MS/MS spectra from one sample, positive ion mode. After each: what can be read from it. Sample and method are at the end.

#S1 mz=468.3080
m/z 57.071, 71 <C4H9+> | 62.061, 24 <C2H8NO+> | 67.055, 15 <C5H7+> | 69.070, 17 <C5H9+> | 71.086, 52 <C5H11+> | 81.070, 8 <C6H9+> | 83.086, 7 <C6H11+> | 85.102, 20 <C6H13+> | 89.060, 46 <C4H9O2+> | 92.092, 16 | 95.086, 21 <C7H11+> | 98.985, 12 <H4O4P+> | 109.101, 13 <C8H13+> | 133.086, 15 <C6H13O3+> | 283.175, 14 | 296.295, 19 <C19H38NO+ loss of C3H9O6P> | 327.289, 100 <C20H39O3+ loss of C2H8NO4P> | 451.362, 17.
ID: lysophosphatidylethanolamine; LPE 17:0; C22H46NO7P; [M+H]+. The spectrum gives chain length, not branching or attachment site. CE 27.5.

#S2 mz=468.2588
m/z 53.039, 6 <C4H5+> | 69.034, 7 <C4H5O+> | 69.071, 15 <C5H9+> | 79.055, 12 <C6H7+> | 81.034, 19 <C5H5O+> | 85.029, 6 <C4H5O2+> | 91.055, 11 <C7H7+> | 93.070, 26 <C7H9+> | 95.050, 10 <C6H7O+> | 97.029, 10 <C5H5O2+> | 105.034, 100 <C7H5O+> | 105.070, 7 <C8H9+> | 107.086, 32 <C8H11+> | 109.029, 10 <C6H5O2+> | 121.101, 20 <C9H13+> | 149.132, 32 <C11H17+> | 249.075, 15 <C13H13O5+> | 267.086, 11 <C13H15O6+>.
ID: Ion C24H38NO8+, likely [M+NH4]+ of C24H34O8; structure open. Estimated probability 0.98. CE 27.5.

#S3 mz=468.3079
m/z 57.071, 5 <C4H9+> | 60.082, 23 <C3H10N+> | 67.055, 2 | 69.070, 2 | 71.074, 9 | 71.086, 2 | 81.070, 7 <C6H9+> | 86.097, 72 <C5H12N+> | 93.070, 2 | 95.086, 5 <C7H11+> | 98.985, 4 <H4O4P+> | 104.107, 98 <C5H14NO+> | 105.070, 2 | 125.000, 45 <C2H6O4P+> | 184.073, 100 <C5H15NO4P+> | 285.242, 4 <C17H33O3+ loss of C5H14NO4P> | 450.295, 8 | 468.308, 33 <precursor>.
ID: lysophosphatidylcholine; LPC 14:0; C22H46NO7P; [M+H]+. CE 27.5.

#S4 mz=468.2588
m/z 53.039, 6 <C4H5+> | 69.034, 7 <C4H5O+> | 69.071, 15 <C5H9+> | 79.055, 12 <C6H7+> | 81.034, 19 <C5H5O+> | 85.029, 6 <C4H5O2+> | 91.055, 11 <C7H7+> | 93.070, 26 <C7H9+> | 95.050, 10 <C6H7O+> | 97.029, 10 <C5H5O2+> | 105.034, 100 <C7H5O+> | 105.070, 7 <C8H9+> | 107.086, 32 <C8H11+> | 109.029, 10 <C6H5O2+> | 121.101, 20 <C9H13+> | 149.132, 32 <C11H17+> | 249.075, 15 <C13H13O5+> | 267.086, 11 <C13H15O6+>.
ID: Ion C24H38NO8+, likely [M+NH4]+ of C24H34O8; structure open. Estimated probability 0.98. CE 27.5.

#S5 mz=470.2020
m/z 81.034, 72 <C5H5O+> | 85.029, 6 <C4H5O2+> | 95.050, 16 <C6H7O+> | 107.049, 7 <C7H7O+> | 123.044, 24 <C7H7O2+> | 145.065, 7 <C10H9O+> | 146.060, 10 | 155.070, 8 <C8H11O3+> | 156.057, 23 <C11H8O+•> | 167.070, 100 <C9H11O3+> | 173.059, 7 | 183.065, 7 <C9H11O4+> | 184.051, 9 | 202.062, 12 <C12H10O3+•> | 207.102, 11 <C12H15O3+> | 217.086, 70 <C13H13O3+> | 235.096, 21 <C13H15O4+> | 371.149, 7 <C21H23O6+ loss of CH9NO4>.
ID: Ion C22H32NO10+, likely [M+NH4]+ of C22H28O10; structure open. Estimated probability 0.92. CE 27.5.

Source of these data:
Study organism: Prunus persica
MS platform: Q Exactive
Title: Reference metabolome of Prunus persica, several tissues, redundant spectra removed
